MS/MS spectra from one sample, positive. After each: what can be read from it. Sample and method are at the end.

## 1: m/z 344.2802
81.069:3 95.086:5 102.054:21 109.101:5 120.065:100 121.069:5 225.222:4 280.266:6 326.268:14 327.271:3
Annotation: The ion is C19H38NO4+. Likely class: Carboxylic acids and derivatives. tR 7.3 min.
Annotated peaks: 326.268 = C19H36NO3+ (loss of H2O); 120.065 = C4H10NO3+; 109.101 = C8H13+; 102.054 = C4H8NO2+; 95.086 = C7H11+

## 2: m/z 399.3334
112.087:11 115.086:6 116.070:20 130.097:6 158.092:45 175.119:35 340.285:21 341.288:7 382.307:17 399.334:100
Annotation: C21H43N4O3+; most likely C21H42N4O3 as [M+H]+. No structure assigned. Likely class: Carboxylic acids and derivatives. tR 6.2 min.
Annotated peaks: 399.334 = C21H43N4O3+ precursor; 382.307 = C21H40N3O3+ (loss of NH3); 340.285 = C20H38NO3+ (loss of CH5N3); 175.119 = C6H15N4O2+; 158.092 = C6H12N3O2+; 130.097 = C5H12N3O+; 116.070 = C5H10NO2+; 115.086 = C5H11N2O+; 112.087 = C5H10N3+

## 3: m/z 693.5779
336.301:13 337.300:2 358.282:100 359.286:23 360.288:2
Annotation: C40H74N6NaO2+; most likely C20H37N3O as [2M+Na]+. No structure assigned. Likely class: Fatty Acyls. Another ion of the same compound would help confirm this. tR 6.4 min.
Annotated peaks: 358.282 = C20H37N3NaO+

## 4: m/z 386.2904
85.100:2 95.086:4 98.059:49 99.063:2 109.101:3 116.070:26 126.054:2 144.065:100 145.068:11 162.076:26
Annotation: C21H40NO5+; most likely C21H39NO5 as [M+H]+. No structure assigned. tR 7.4 min.
Chance of each structure for C21H39NO5 [M+H]+: aminoadipic acid-C15:0, CCCCCCCCCCCCCCC(=O)NC(CCCC(=O)O)C(=O)O (in silico) (0.10); something else (0.90)
Annotated peaks: 162.076 = C6H12NO4+; 144.065 = C6H10NO3+; 116.070 = C5H10NO2+; 98.059 = C5H8NO+; 95.086 = C7H11+

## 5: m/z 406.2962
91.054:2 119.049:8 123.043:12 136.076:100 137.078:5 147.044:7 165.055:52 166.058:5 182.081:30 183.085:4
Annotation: C24H39NO4, seen as [M+H]+. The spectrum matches Tyr-C15:0, CCCCCCCCCCCCCCC(=O)NC(Cc1ccc(O)cc1)C(=O)O (MSI level 2). Chain isomers are possible. Compound class: Carboxylic acids and derivatives. tR 7.7 min.
Annotated peaks: 182.081 = C9H12NO3+; 165.055 = C9H9O3+; 147.044 = C9H7O2+; 136.076 = C8H10NO+; 119.049 = C8H7O+; 91.054 = C7H7+

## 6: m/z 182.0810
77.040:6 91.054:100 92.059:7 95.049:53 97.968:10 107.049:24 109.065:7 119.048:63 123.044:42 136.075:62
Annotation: [M+H]+, C9H11NO3, NC(Cc1ccc(O)cc1)C(=O)O, Tyrosine [level 2]. Class: Organic acids and derivatives > Carboxylic acids and derivatives. tR 0.5 min.
Annotated peaks: 136.075 = C8H10NO+ tyrosine immonium; 119.048 = C8H7O+ (loss of CH5NO2); 107.049 = C7H7O+ hydroxybenzyl; 95.049 = C6H7O+ (loss of C3H5NO2); 91.054 = C7H7+ benzyl/tropylium

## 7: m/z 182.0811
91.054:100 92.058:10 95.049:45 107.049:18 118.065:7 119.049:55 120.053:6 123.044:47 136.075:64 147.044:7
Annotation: Putatively Tyrosine (C9H11NO3, [M+H]+): C(N)(Cc1ccc(O)cc1)C(=O)O. Class: Organic acids and derivatives > Carboxylic acids and derivatives. tR 0.6 min.
Annotated peaks: 147.044 = C9H7O2+ (loss of H2O + NH3); 136.075 = C8H10NO+ tyrosine immonium; 119.049 = C8H7O+ (loss of CH5NO2); 118.065 = C8H8N+ (loss of CH2O2 + H2O); 107.049 = C7H7O+ hydroxybenzyl; 95.049 = C6H7O+ (loss of C3H5NO2); 91.054 = C7H7+ benzyl/tropylium

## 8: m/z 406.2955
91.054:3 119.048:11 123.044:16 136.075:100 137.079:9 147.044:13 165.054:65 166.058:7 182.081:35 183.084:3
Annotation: Level 2: Tyr-C15:0 | C24H39NO4 | [M+H]+ | CCCCCCCCCCCCCCC(=O)NC(Cc1ccc(O)cc1)C(=O)O Chain, branch and double-bond positions are not determined. Class: Carboxylic acids and derivatives. tR 7.7 min.
Annotated peaks: 182.081 = C9H12NO3+; 165.054 = C9H9O3+; 147.044 = C9H7O2+; 136.075 = C8H10NO+; 119.048 = C8H7O+; 91.054 = C7H7+

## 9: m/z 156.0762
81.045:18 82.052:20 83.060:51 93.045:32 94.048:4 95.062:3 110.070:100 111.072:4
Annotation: C6H9N3O2, seen as [M+H]+; assigned to histidine, NC(Cc1c[nH]cn1)C(=O)O. Likely class: Carboxylic acids and derivatives. tR 0.4 min.
Chance of each structure for C6H9N3O2 [M+H]+: histidine, NC(Cc1c[nH]cn1)C(=O)O (0.93); something else (0.07)
Annotated peaks: 110.070 = C5H8N3+ histidine immonium; 93.045 = C5H5N2+ (loss of CH5NO2); 83.060 = C4H7N2+ (loss of C2H3NO2); 81.045 = C4H5N2+ (loss of C2H5NO2)

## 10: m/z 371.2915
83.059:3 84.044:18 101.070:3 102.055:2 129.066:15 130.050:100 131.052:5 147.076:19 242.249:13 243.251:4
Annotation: C20H39N2O4+; most likely C20H38N2O4 as [M+H]+. No structure assigned. Likely class: Carboxylic acids and derivatives. tR 7.1 min.
Chance of each structure for C20H38N2O4 [M+H]+: 5-amino-5-oxo-2-(pentadecanoylamino)pentanoic acid, CCCCCCCCCCCCCCC(=O)NC(CCC(N)=O)C(=O)O (in silico) (0.09); something else (0.91)
Annotated peaks: 147.076 = C5H11N2O3+; 130.050 = C5H8NO3+; 129.066 = C5H9N2O2+; 84.044 = C4H6NO+

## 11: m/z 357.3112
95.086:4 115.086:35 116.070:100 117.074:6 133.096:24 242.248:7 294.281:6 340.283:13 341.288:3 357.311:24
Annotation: [M+H]+, C20H40N2O3, C(CCCCCCC)CCCCCCC(=O)NC(CCCN)C(=O)O, 2,5-diaminopentanoic acid pentadecanoic acid [level 2] Chain, branch and double-bond positions are not determined. tR 6.3 min.
Annotated peaks: 357.311 = C20H41N2O3+ precursor; 340.283 = C20H38NO3+ (loss of NH3); 242.248 = C15H32NO+; 133.096 = C5H13N2O2+; 116.070 = C5H10NO2+; 115.086 = C5H11N2O+; 95.086 = C7H11+

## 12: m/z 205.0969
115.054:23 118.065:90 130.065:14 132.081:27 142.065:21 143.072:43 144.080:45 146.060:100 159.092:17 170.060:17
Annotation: [M+H]+, C11H12N2O2, NC(Cc1c[nH]c2ccccc12)C(=O)O, Tryptophan [level 2]. (Organoheterocyclic compounds / Indoles and derivatives). tR 1.8 min.
Annotated peaks: 170.060 = C11H8NO+ (loss of H2O + NH3); 159.092 = C10H11N2+ tryptophan immonium; 146.060 = C9H8NO+ (loss of C2H5NO); 144.080 = C10H10N+ (loss of CH3NO2); 143.072 = C10H9N+•; 142.065 = C10H8N+ (loss of CH5NO2); 132.081 = C9H10N+ (loss of C2H3NO2); 130.065 = C9H8N+ indolylmethyl (quinolinium); 118.065 = C8H8N+ (loss of C3H5NO2); 115.054 = C9H7+ (loss of C2H6N2O2)

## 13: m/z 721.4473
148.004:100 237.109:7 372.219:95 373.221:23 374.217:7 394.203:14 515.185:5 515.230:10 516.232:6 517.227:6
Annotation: Unknown. tR 7.3 min.

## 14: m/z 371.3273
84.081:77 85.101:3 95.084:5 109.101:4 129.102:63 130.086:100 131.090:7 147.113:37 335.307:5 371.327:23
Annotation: [M+H]+ of C21H42N2O3; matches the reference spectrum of CCCCCCCCCCCCCCC(=O)NC(CCCCN)C(=O)O. Branching and double-bond position are not determined by this spectrum. tR 6.2 min.
Annotated peaks: 371.327 = C21H43N2O3+ precursor; 147.113 = C6H15N2O2+; 130.086 = C6H12NO2+; 129.102 = C6H13N2O+; 109.101 = C8H13+; 85.101 = C6H13+; 84.081 = C5H10N+

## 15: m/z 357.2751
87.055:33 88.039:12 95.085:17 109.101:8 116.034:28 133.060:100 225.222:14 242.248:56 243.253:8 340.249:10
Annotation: C19H37N2O4+; most likely C19H36N2O4 as [M+H]+. No structure assigned. Likely class: Carboxylic acids and derivatives. tR 7.1 min.
Annotated peaks: 242.248 = C15H32NO+; 133.060 = C4H9N2O3+; 116.034 = C4H6NO3+; 109.101 = C8H13+; 95.085 = C7H11+; 88.039 = C3H6NO2+; 87.055 = C3H7N2O+

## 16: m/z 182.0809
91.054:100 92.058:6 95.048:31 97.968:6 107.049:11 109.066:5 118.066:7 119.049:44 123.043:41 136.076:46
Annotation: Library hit: Tyrosine; C9H11NO3; [M+H]+; NC(Cc1ccc(O)cc1)C(=O)O. Compound class: Organic acids and derivatives > Carboxylic acids and derivatives. tR 0.6 min.
Annotated peaks: 136.076 = C8H10NO+ tyrosine immonium; 119.049 = C8H7O+ (loss of CH5NO2); 118.066 = C8H8N+ (loss of CH2O2 + H2O); 107.049 = C7H7O+ hydroxybenzyl; 95.048 = C6H7O+ (loss of C3H5NO2); 91.054 = C7H7+ benzyl/tropylium

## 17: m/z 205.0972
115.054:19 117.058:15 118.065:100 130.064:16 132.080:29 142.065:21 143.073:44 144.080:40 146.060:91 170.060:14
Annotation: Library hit: Tryptophan; C11H12N2O2; [M+H]+; c1cccc2c(CC(N)C(=O)O)c[nH]c12. Compound class: Organoheterocyclic compounds > Indoles and derivatives. tR 1.8 min.
Annotated peaks: 170.060 = C11H8NO+ (loss of H2O + NH3); 146.060 = C9H8NO+ (loss of C2H5NO); 144.080 = C10H10N+ (loss of CH3NO2); 143.073 = C10H9N+•; 142.065 = C10H8N+ (loss of CH5NO2); 132.080 = C9H10N+ (loss of C2H3NO2); 130.064 = C9H8N+ indolylmethyl (quinolinium); 118.065 = C8H8N+ (loss of C3H5NO2); 117.058 = C8H7N+•; 115.054 = C9H7+ (loss of C2H6N2O2)

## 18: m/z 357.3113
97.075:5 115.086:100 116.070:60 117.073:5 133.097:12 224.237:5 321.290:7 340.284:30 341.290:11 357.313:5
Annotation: Neutral formula C20H40N2O3 ([M+H]+); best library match 2,5-diaminopentanoic acid pentadecanoic acid, SMILES CCCCCCCCCCCCCCC(=O)NC(CCCN)C(=O)O. The spectrum does not place double bonds or branches. tR 6.1 min.
Annotated peaks: 357.313 = C20H41N2O3+ precursor; 340.284 = C20H38NO3+ (loss of NH3); 133.097 = C5H13N2O2+; 116.070 = C5H10NO2+; 115.086 = C5H11N2O+; 97.075 = C5H9N2+

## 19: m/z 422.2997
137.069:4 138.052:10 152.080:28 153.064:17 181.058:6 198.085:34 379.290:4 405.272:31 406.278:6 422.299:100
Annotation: C21H41N3NaO4+; most likely C21H41N3O4 as [M+Na]+. No structure assigned. Likely class: Carboxylic acids and derivatives. tR 7.0 min.
Annotated peaks: 422.299 = C21H41N3NaO4+ precursor; 405.272 = C21H38N2NaO4+ (loss of NH3); 198.085 = C6H13N3NaO3+; 181.058 = C6H10N2NaO3+; 153.064 = C5H10N2NaO2+; 152.080 = C5H11N3NaO+; 138.052 = C5H9NNaO2+; 137.069 = C5H10N2NaO+

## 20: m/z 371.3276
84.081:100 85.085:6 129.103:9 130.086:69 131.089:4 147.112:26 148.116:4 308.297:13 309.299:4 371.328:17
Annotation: The ion is C21H43N2O3+. Likely class: Carboxylic acids and derivatives. tR 6.4 min.
Annotated peaks: 371.328 = C21H43N2O3+ precursor; 147.112 = C6H15N2O2+; 130.086 = C6H12NO2+; 129.103 = C6H13N2O+; 84.081 = C5H10N+

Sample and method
Mass spectrometer: maXis
Preparation in this study: Fatty acids chemically coupled to amines; crude mixtures analysed by LC-MS/MS on a Bruker maXis Q-ToF in positive mode, Kinetex polar C18 column, water/acetonitrile with 0.1% formic acid gradient.
Study design: Crude synthetic mixtures of N-acyl amides, made with fatty acids of different chain lengths and unsaturation, were analysed by LC-MS/MS. The spectra serve as reference standards for reverse metabolomics searches of public datasets. There is no biological comparison.
Sample: material: synthetic N-acyl amide mixture from C15:0 fatty acid; method: LC-MS/MS positive mode, maXis Q-ToF; run type: standard
Title: Synthetic mixtures of acyl amides
